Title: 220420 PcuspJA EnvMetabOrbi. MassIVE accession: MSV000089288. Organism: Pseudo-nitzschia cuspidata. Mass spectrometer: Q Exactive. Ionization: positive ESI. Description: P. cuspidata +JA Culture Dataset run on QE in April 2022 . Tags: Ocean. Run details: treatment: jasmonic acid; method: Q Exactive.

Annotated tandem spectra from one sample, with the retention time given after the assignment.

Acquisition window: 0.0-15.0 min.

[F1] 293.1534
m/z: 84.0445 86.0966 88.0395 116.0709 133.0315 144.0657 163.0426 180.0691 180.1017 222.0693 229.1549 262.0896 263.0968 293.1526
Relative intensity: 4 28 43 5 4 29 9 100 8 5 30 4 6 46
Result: Ion C12H25N2O4S+, likely [M+H]+ of C12H24N2O4S; structure open. Likely class: Carboxylic acids and derivatives. Retention 2.2 min.
Annotated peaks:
- 84.0445: C4H6NO+
- 86.0966: C5H12N+
- 88.0395: C3H6NO2+
- 116.0709: C5H10NO2+
- 133.0315: C5H9O2S+
- 144.0657: C6H10NO3+
- 163.0426: C6H11O3S+
- 180.0691: C6H14NO3S+
- 180.1017: C10H14NO2+
- 229.1549: C11H21N2O3+ (loss of CH4OS)
- 293.1526: C12H25N2O4S+ (precursor)

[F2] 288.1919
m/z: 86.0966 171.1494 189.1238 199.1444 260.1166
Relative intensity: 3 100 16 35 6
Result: Ion C13H26N3O4+, likely [M+H]+ of C13H25N3O4; structure open. Retention 1.9 min.
Annotated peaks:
- 171.1494: C9H19N2O+
- 189.1238: C8H17N2O3+ (loss of C5H9NO)
- 199.1444: C10H19N2O2+ (loss of C3H7NO2)
Chance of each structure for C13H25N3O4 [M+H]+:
- Val-Val-Ala, CC(NC(=O)C(NC(=O)C(N)C(C)C)C(C)C)C(=O)O (19%)
- none of these (81%)

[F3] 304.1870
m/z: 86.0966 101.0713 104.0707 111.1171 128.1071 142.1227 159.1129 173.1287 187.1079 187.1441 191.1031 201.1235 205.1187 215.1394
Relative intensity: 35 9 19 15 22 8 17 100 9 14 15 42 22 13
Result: Ion C13H26N3O5+, likely [M+H]+ of C13H25N3O5; structure open. Retention 2.0 min.
Annotated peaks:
- 86.0966: C5H12N+
- 101.0713: C4H9N2O+
- 104.0707: C4H10NO2+
- 111.1171: C8H15+
- 128.1071: C7H14NO+
- 142.1227: C8H16NO+
- 159.1129: C7H15N2O2+
- 173.1287: C8H17N2O2+
- 187.1079: C8H15N2O3+
- 187.1441: C9H19N2O2+
- 191.1031: C7H15N2O4+
- 201.1235: C9H17N2O3+
- 205.1187: C8H17N2O4+ (loss of C5H9NO)
- 215.1394: C10H19N2O3+ (loss of C3H7NO2)

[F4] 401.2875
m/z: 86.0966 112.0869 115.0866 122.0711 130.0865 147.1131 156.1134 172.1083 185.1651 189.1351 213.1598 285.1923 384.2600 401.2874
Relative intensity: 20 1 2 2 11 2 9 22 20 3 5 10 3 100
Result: Ion C18H37N6O4+, likely [M+H]+ of C18H36N6O4; structure open. Likely class: Polypeptides. Retention 2.0 min.
Annotated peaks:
- 86.0966: C5H12N+
- 112.0869: C5H10N3+
- 115.0866: C5H11N2O+
- 122.0711: C6H8N3+
- 130.0865: C6H12NO2+
- 147.1131: C6H15N2O2+
- 156.1134: C7H14N3O+
- 172.1083: C7H14N3O2+
- 185.1651: C10H21N2O+
- 189.1351: C7H17N4O2+
- 213.1598: C11H21N2O2+
- 285.1923: C13H25N4O3+
- 384.2600: C18H34N5O4+ (loss of NH3)
- 401.2874: C18H37N6O4+ (precursor)

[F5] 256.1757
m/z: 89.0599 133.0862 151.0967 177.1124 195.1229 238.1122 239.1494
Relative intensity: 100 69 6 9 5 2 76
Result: pentaethylene glycol, OCCOCCOCCOCCOCCO; C10H22O6, [M+NH4]+. No standard was run. Retention 2.2 min.
Annotated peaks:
- 89.0599: C4H9O2+ (piece *CCOCCO)
- 151.0967: C6H15O4+ (piece *OCCOCCOCCO)
- 177.1124: C8H17O4+ (piece *CCOCCOCCOCCO)
- 195.1229: C8H19O5+ (piece *OCCOCCOCCOCCO)
- 239.1494: C10H23O6+ (loss of NH3)
Chance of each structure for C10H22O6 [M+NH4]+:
- pentaethylene glycol, OCCOCCOCCOCCOCCO (91%)
- none of these (9%)

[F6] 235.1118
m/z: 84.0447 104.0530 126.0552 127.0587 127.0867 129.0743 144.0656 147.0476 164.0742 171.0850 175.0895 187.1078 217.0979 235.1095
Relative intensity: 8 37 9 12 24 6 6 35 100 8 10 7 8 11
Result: Ion C9H19N2O3S+, likely [M+H]+ of C9H18N2O3S; structure open. Likely class: Carboxylic acids and derivatives. Retention 2.2 min.
Annotated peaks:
- 84.0447: C4H6NO+
- 104.0530: C4H10NS+
- 126.0552: C6H8NO2+
- 127.0587: C7H11S+
- 127.0867: C6H11N2O+
- 129.0743: C7H13S+
- 144.0656: C6H10NO3+ (loss of C3H9NS)
- 147.0476: C6H11O2S+ (loss of C3H8N2O)
- 164.0742: C6H14NO2S+ (loss of C3H5NO)
- 175.0895: C7H15N2OS+ (loss of C2H4O2)
- 187.1078: C8H15N2O3+ (loss of CH4S)
- 235.1095: C9H19N2O3S+ (precursor)
Chance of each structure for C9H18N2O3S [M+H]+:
- COC(=O)C(CCSC)NC(=O)C(C)N (in silico) (12%)
- none of these (88%)

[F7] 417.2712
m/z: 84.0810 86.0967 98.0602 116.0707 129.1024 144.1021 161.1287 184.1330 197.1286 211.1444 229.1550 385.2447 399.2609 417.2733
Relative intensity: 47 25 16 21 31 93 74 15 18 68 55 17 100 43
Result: Ion C19H37N4O6+, likely [M+H]+ of C19H36N4O6; structure open. Retention 2.2 min.
Annotated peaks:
- 84.0810: C5H10N+
- 86.0967: C5H12N+
- 98.0602: C5H8NO+
- 116.0707: C5H10NO2+
- 129.1024: C6H13N2O+
- 144.1021: C7H14NO2+
- 161.1287: C7H17N2O2+
- 184.1330: C10H18NO2+
- 197.1286: C10H17N2O2+
- 211.1444: C11H19N2O2+
- 229.1550: C11H21N2O3+
- 385.2447: C18H33N4O5+ (loss of CH4O)
- 399.2609: C19H35N4O5+ (loss of H2O)
- 417.2733: C19H37N4O6+ (precursor)

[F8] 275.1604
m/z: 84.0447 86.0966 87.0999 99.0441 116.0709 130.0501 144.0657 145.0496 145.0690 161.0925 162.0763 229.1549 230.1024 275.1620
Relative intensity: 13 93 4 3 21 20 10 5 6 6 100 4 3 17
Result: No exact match. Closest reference: Leu-Glu, CC(C)CC(N)C(=O)NC(CCC(=O)O)C(=O)O ([M+H]+ 261.1445), shifted by +14.0157 (+CH2). Likely C12H22N2O5, observed as [M+H]+. The link is tentative. Retention 2.0 min.
Annotated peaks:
- 84.0447: C4H6NO+
- 86.0966: C5H12N+
- 99.0441: C5H7O2+
- 116.0709: C5H10NO2+
- 130.0501: C5H8NO3+
- 144.0657: C6H10NO3+
- 161.0925: C6H13N2O3+
- 162.0763: C6H12NO4+
- 229.1549: C11H21N2O3+ (loss of CH2O2)
- 275.1620: C12H23N2O5+ (precursor)

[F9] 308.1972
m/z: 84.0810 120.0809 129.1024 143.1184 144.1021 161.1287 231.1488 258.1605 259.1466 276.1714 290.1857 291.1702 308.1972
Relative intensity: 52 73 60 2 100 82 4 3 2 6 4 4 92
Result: Ion C16H26N3O3+, likely [M+H]+ of C16H25N3O3; structure open. Likely class: Carboxylic acids and derivatives. Retention 1.6 min.
Annotated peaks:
- 84.0810: C5H10N+
- 120.0809: C8H10N+
- 129.1024: C6H13N2O+
- 144.1021: C7H14NO2+
- 161.1287: C7H17N2O2+
- 231.1488: C14H19N2O+ (loss of C2H7NO2)
- 276.1714: C15H22N3O2+ (loss of CH4O)
- 290.1857: C16H24N3O2+ (loss of H2O)
- 308.1972: C16H26N3O3+ (precursor)
Chance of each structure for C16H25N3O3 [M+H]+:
- COC(=O)C(CCCCN)NC(=O)C(N)Cc1ccccc1 (in silico) (16%)
- none of these (84%)

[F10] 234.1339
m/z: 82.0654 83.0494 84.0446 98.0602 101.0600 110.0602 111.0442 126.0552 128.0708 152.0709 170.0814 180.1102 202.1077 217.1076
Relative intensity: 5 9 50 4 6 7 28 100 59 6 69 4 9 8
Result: Ion formula C10H20NO5+; adduct and structure open. Likely class: Organooxygen compounds. Retention 2.2 min.
Annotated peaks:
- 82.0654: C5H8N+
- 83.0494: C5H7O+
- 84.0446: C4H6NO+
- 101.0600: C5H9O2+
- 110.0602: C6H8NO+
- 111.0442: C6H7O2+
- 126.0552: C6H8NO2+
- 128.0708: C6H10NO2+
- 152.0709: C8H10NO2+ (loss of C2H10O3)
- 170.0814: C8H12NO3+ (loss of C2H8O2)
- 202.1077: C9H16NO4+ (loss of CH4O)
- 217.1076: C10H17O5+ (loss of NH3)

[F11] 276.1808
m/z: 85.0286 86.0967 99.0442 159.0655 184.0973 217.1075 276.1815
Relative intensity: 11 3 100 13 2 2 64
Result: Ion formula C13H26NO5+; adduct and structure open. Retention 2.0 min.
Annotated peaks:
- 85.0286: C4H5O2+
- 99.0442: C5H7O2+
- 159.0655: C7H11O4+
- 276.1815: C13H26NO5+ (precursor)

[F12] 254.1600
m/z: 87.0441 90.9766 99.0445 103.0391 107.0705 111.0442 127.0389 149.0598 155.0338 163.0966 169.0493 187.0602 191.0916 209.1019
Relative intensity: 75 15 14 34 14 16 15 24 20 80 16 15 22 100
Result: Ion C10H24NO6+, likely [M+NH4]+ of C10H20O6; structure open. Retention 1.6 min.
Annotated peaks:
- 87.0441: C4H7O2+
- 99.0445: C5H7O2+
- 103.0391: C4H7O3+
- 107.0705: C4H11O3+
- 111.0442: C6H7O2+
- 127.0389: C6H7O3+
- 163.0966: C7H15O4+ (loss of C3H9NO2)
- 191.0916: C8H15O5+ (loss of C2H9NO)
- 209.1019: C8H17O6+ (loss of C2H7N)
Chance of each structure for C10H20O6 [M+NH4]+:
- ethyl 2-[2-[2-(2-hydroxyethoxy)ethoxy]ethoxy]acetate, CCOC(=O)COCCOCCOCCO (22%)
- none of these (78%)

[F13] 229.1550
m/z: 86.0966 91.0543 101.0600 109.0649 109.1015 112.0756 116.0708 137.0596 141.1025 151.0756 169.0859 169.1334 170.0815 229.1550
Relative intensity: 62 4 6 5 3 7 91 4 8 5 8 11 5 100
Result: Ion C11H21N2O3+, likely [M+H]+ of C11H20N2O3; structure open. Retention 1.7 min.
Annotated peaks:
- 86.0966: C5H12N+
- 101.0600: C5H9O2+
- 109.0649: C7H9O+
- 112.0756: C6H10NO+
- 116.0708: C5H10NO2+
- 137.0596: C8H9O2+ (loss of C3H12N2O)
- 141.1025: C7H13N2O+ (loss of C4H8O2)
- 151.0756: C9H11O2+ (loss of C2H10N2O)
- 169.0859: C9H13O3+ (loss of C2H8N2)
- 169.1334: C9H17N2O+ (loss of C2H4O2)
- 170.0815: C8H12NO3+ (loss of C3H9N)
- 229.1550: C11H21N2O3+ (precursor)

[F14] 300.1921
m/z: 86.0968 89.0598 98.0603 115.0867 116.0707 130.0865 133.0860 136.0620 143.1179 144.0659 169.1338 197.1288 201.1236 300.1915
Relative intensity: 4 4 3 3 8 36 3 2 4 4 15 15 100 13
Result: Ion C14H26N3O4+, likely [M+H]+ of C14H25N3O4; structure open. Retention 2.3 min.
Annotated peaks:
- 86.0968: C5H12N+
- 116.0707: C5H10NO2+
- 130.0865: C6H12NO2+
- 144.0659: C6H10NO3+
- 169.1338: C9H17N2O+
- 197.1288: C10H17N2O2+
- 201.1236: C9H17N2O3+ (loss of C5H9NO)
- 300.1915: C14H26N3O4+ (precursor)

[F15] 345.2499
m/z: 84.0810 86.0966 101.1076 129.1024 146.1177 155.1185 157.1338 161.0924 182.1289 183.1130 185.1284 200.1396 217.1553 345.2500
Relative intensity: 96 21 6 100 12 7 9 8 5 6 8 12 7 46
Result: Ion C16H33N4O4+, likely [M+H]+ of C16H32N4O4; structure open. Retention 1.9 min.
Annotated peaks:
- 84.0810: C5H10N+
- 86.0966: C5H12N+
- 101.1076: C5H13N2+
- 129.1024: C6H13N2O+
- 146.1177: C7H16NO2+
- 155.1185: C8H15N2O+
- 157.1338: C8H17N2O+
- 161.0924: C6H13N2O3+
- 182.1289: C9H16N3O+
- 183.1130: C9H15N2O2+
- 185.1284: C9H17N2O2+
- 200.1396: C9H18N3O2+
- 217.1553: C10H21N2O3+
- 345.2500: C16H33N4O4+ (precursor)

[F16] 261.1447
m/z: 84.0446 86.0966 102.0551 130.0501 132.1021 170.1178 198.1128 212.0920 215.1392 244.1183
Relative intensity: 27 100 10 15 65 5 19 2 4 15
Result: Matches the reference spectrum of gamma-Glutamylleucine. Formula C11H20N2O5, ion [M+H]+, structure CC(C)CC(NC(=O)CCC(N)C(=O)O)C(=O)O. Isomers are not excluded. Retention 2.3 min.
Annotated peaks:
- 84.0446: C4H6NO+
- 86.0966: C5H12N+
- 102.0551: C4H8NO2+
- 130.0501: C5H8NO3+
- 132.1021: C6H14NO2+
- 170.1178: C9H16NO2+ (loss of C2H5NO3)
- 198.1128: C10H16NO3+ (loss of CH5NO2)
- 244.1183: C11H18NO5+ (loss of NH3)

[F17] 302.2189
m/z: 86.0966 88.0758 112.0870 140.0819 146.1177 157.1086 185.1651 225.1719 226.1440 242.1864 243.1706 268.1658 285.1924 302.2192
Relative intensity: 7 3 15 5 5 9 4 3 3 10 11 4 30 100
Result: Ion C13H28N5O3+, likely [M+H]+ of C13H27N5O3; structure open. Retention 1.9 min.
Annotated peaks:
- 86.0966: C5H12N+
- 88.0758: C4H10NO+
- 112.0870: C5H10N3+
- 140.0819: C6H10N3O+
- 146.1177: C7H16NO2+
- 157.1086: C6H13N4O+
- 185.1651: C10H21N2O+
- 225.1719: C11H21N4O+ (loss of C2H7NO2)
- 242.1864: C12H24N3O2+ (loss of CH4N2O)
- 243.1706: C12H23N2O3+ (loss of CH5N3)
- 285.1924: C13H25N4O3+ (loss of NH3)
- 302.2192: C13H28N5O3+ (precursor)

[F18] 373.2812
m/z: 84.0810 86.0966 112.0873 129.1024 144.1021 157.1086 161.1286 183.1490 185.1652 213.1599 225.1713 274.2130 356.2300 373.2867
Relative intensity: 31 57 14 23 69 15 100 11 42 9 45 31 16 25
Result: Ion C18H37N4O4+, likely [M+H]+ of C18H36N4O4; structure open. Likely class: Polypeptides. Retention 1.6 min.
Annotated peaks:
- 84.0810: C5H10N+
- 86.0966: C5H12N+
- 112.0873: C5H10N3+
- 129.1024: C6H13N2O+
- 144.1021: C7H14NO2+
- 157.1086: C6H13N4O+
- 161.1286: C7H17N2O2+
- 183.1490: C10H19N2O+
- 185.1652: C10H21N2O+
- 213.1599: C11H21N2O2+
- 225.1713: C11H21N4O+
- 274.2130: C13H28N3O3+ (loss of C5H9NO)

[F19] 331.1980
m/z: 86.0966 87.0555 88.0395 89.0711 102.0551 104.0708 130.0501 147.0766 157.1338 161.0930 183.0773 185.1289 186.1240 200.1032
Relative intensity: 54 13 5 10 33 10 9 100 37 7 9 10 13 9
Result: Ion C14H27N4O5+, likely [M+H]+ of C14H26N4O5; structure open. Retention 2.1 min.
Annotated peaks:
- 86.0966: C5H12N+
- 87.0555: C3H7N2O+
- 88.0395: C3H6NO2+
- 89.0711: C3H9N2O+
- 102.0551: C4H8NO2+
- 104.0708: C4H10NO2+
- 130.0501: C5H8NO3+
- 147.0766: C5H11N2O3+
- 157.1338: C8H17N2O+
- 161.0930: C6H13N2O3+
- 183.0773: C8H11N2O3+
- 185.1289: C9H17N2O2+
- 186.1240: C8H16N3O2+
- 200.1032: C8H14N3O3+

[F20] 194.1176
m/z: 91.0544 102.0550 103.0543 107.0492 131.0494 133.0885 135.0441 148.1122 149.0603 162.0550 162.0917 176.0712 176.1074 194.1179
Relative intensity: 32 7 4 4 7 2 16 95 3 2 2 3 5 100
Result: Ion C11H16NO2+, likely [M+H]+ of C11H15NO2; structure open. Retention 1.8 min.
Annotated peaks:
- 91.0544: C7H7+
- 102.0550: C4H8NO2+ (loss of C7H8)
- 103.0543: C8H7+ (loss of C3H9NO2)
- 107.0492: C7H7O+ (loss of C4H9NO)
- 131.0494: C9H7O+ (loss of C2H9NO)
- 135.0441: C8H7O2+ (loss of C3H9N)
- 148.1122: C10H14N+ (loss of CH2O2)
- 176.1074: C11H14NO+ (loss of H2O)
- 194.1179: C11H16NO2+ (precursor)

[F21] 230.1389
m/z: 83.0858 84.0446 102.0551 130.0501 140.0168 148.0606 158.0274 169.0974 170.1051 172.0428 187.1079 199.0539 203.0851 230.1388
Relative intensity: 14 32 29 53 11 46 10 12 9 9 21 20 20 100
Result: Ion C11H20NO4+, likely [M+H]+ of C11H19NO4; structure open. Retention 1.9 min.
Annotated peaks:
- 83.0858: C6H11+
- 84.0446: C4H6NO+
- 102.0551: C4H8NO2+
- 130.0501: C5H8NO3+
- 148.0606: C5H10NO4+ (loss of C6H10)
- 230.1388: C11H20NO4+ (precursor)
Chance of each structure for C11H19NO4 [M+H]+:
- 2-(cyclohexylamino)pentanedioic acid, O=C(O)CCC(NC1CCCCC1)C(=O)O (11%)
- none of these (89%)

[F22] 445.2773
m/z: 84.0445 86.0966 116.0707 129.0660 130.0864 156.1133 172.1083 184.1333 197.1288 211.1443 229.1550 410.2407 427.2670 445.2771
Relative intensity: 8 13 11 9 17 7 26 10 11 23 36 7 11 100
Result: Ion C19H37N6O6+, likely [M+H]+ of C19H36N6O6; structure open. Retention 2.3 min.
Annotated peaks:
- 84.0445: C4H6NO+
- 86.0966: C5H12N+
- 116.0707: C5H10NO2+
- 129.0660: C5H9N2O2+
- 130.0864: C6H12NO2+
- 156.1133: C7H14N3O+
- 172.1083: C7H14N3O2+
- 184.1333: C10H18NO2+
- 197.1288: C10H17N2O2+
- 211.1443: C11H19N2O2+
- 229.1550: C11H21N2O3+
- 410.2407: C19H32N5O5+ (loss of H2O + NH3)
- 427.2670: C19H35N6O5+ (loss of H2O)
- 445.2771: C19H37N6O6+ (precursor)

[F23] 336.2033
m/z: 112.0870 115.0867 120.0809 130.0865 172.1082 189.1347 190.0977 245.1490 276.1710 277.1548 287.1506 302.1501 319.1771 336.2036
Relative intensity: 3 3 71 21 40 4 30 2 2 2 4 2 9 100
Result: Level 3: related to the [M+H]+ ion of 2-(2-amino-3-phenylpropanamido)-5-carbamimidamidopentanoic acid, N=C(N)NCCCC(NC(=O)C(N)Cc1ccccc1)C(=O)O, with +CH2 (+14.0157 Da). Ion C16H26N5O3+, neutral C16H25N5O3. The formula is firmer than the structure. Retention 2.0 min.
Annotated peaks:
- 112.0870: C5H10N3+
- 115.0867: C5H11N2O+
- 120.0809: C8H10N+
- 130.0865: C6H12NO2+
- 172.1082: C7H14N3O2+
- 189.1347: C7H17N4O2+
- 190.0977: C10H12N3O+
- 276.1710: C15H22N3O2+ (loss of CH4N2O)
- 277.1548: C15H21N2O3+ (loss of CH5N3)
- 287.1506: C15H19N4O2+ (loss of CH7NO)
- 319.1771: C16H23N4O3+ (loss of NH3)
- 336.2036: C16H26N5O3+ (precursor)

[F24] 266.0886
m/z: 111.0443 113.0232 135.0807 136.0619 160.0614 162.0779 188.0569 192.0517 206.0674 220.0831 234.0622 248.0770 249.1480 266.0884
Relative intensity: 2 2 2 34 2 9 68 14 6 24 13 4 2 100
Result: Ion C10H12N5O4+, likely [M+H]+ of C10H11N5O4; structure open. Likely class: Carboxylic acids and derivatives. Retention 1.6 min.
Annotated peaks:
- 136.0619: C5H6N5+
- 162.0779: C7H8N5+
- 188.0569: C8H6N5O+ (loss of C2H6O3)
- 192.0517: C7H6N5O2+ (loss of C3H6O2)
- 206.0674: C8H8N5O2+ (loss of C2H4O2)
- 220.0831: C9H10N5O2+ (loss of CH2O2)
- 234.0622: C9H8N5O3+ (loss of CH4O)
- 266.0884: C10H12N5O4+ (precursor)
Chance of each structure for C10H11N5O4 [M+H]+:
- COC(=O)CC(Nc1ncnc2nc[nH]c12)C(=O)O (in silico) (10%)
- 2-(7H-purin-6-ylamino)pentanedioic acid, O=C(O)CCC(Nc1ncnc2nc[nH]c12)C(=O)O (4%)
- none of these (86%)

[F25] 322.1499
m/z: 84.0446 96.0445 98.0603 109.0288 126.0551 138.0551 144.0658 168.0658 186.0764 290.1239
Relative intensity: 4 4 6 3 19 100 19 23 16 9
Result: Ion C13H24NO8+, likely [M+H]+ of C13H23NO8; structure open. Likely class: Organooxygen compounds. Retention 2.0 min.
Annotated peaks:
- 84.0446: C4H6NO+
- 96.0445: C5H6NO+
- 98.0603: C5H8NO+
- 126.0551: C6H8NO2+
- 138.0551: C7H8NO2+
- 144.0658: C6H10NO3+
- 168.0658: C8H10NO3+
- 186.0764: C8H12NO4+
- 290.1239: C12H20NO7+ (loss of CH4O)
Chance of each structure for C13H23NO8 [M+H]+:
- COC(=O)C(C)OC1C(O)C(CO)OC(OC)C1NC(C)=O (30%)
- CC(=O)NC1C(OCCCCC(=O)O)OC(CO)C(O)C1O (3%)
- none of these (67%)

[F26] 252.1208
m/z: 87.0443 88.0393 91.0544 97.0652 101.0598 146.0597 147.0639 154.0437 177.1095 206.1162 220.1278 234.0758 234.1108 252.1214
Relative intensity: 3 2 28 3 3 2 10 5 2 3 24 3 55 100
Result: Ion C11H19NNaO4+, likely [M+Na]+ of C11H19NO4; structure open. Likely class: Carboxylic acids and derivatives. Retention 1.8 min.
Annotated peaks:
- 87.0443: C4H7O2+
- 88.0393: C3H6NO2+
- 91.0544: C7H7+
- 97.0652: C6H9O+
- 101.0598: C5H9O2+
- 146.0597: C9H8NO+
- 206.1162: C10H17NNaO2+ (loss of CH2O2)
- 234.1108: C11H17NNaO3+ (loss of H2O)
- 252.1214: C11H19NNaO4+ (precursor)

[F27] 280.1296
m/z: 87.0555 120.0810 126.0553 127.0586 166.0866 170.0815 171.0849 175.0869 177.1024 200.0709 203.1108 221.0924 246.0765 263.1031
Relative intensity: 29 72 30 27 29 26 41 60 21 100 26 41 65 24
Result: Level 3: C13H17N3O4 | [M+H]+ | asparaginyl-phenylalanine or isomer | NC(=O)CC(N)C(=O)NC(Cc1ccccc1)C(=O)O. Retention 2.2 min.
Annotated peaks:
- 87.0555: C3H7N2O+
- 120.0810: C8H10N+
- 166.0866: C9H12NO2+
- 175.0869: C10H11N2O+
- 177.1024: C10H13N2O+
- 200.0709: C12H10NO2+ (loss of CH8N2O2)
- 221.0924: C11H13N2O3+ (loss of C2H5NO)
- 263.1031: C13H15N2O4+ (loss of NH3)

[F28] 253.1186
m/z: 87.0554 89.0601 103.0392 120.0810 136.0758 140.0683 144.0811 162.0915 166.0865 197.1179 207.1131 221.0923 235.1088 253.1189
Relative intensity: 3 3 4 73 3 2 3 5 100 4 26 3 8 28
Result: C12H16N2O4, [M+H]+: Ser-phe or an isomer (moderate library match). NC(CO)C(=O)NC(Cc1ccccc1)C(=O)O. Retention 2.2 min.
Annotated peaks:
- 87.0554: C3H7N2O+
- 120.0810: C8H10N+
- 136.0758: C8H10NO+
- 144.0811: C10H10N+
- 162.0915: C10H12NO+ (loss of C2H5NO3)
- 166.0865: C9H12NO2+ (loss of C3H5NO2)
- 207.1131: C11H15N2O2+ (loss of CH2O2)
- 235.1088: C12H15N2O3+ (loss of H2O)
- 253.1189: C12H17N2O4+ (precursor)
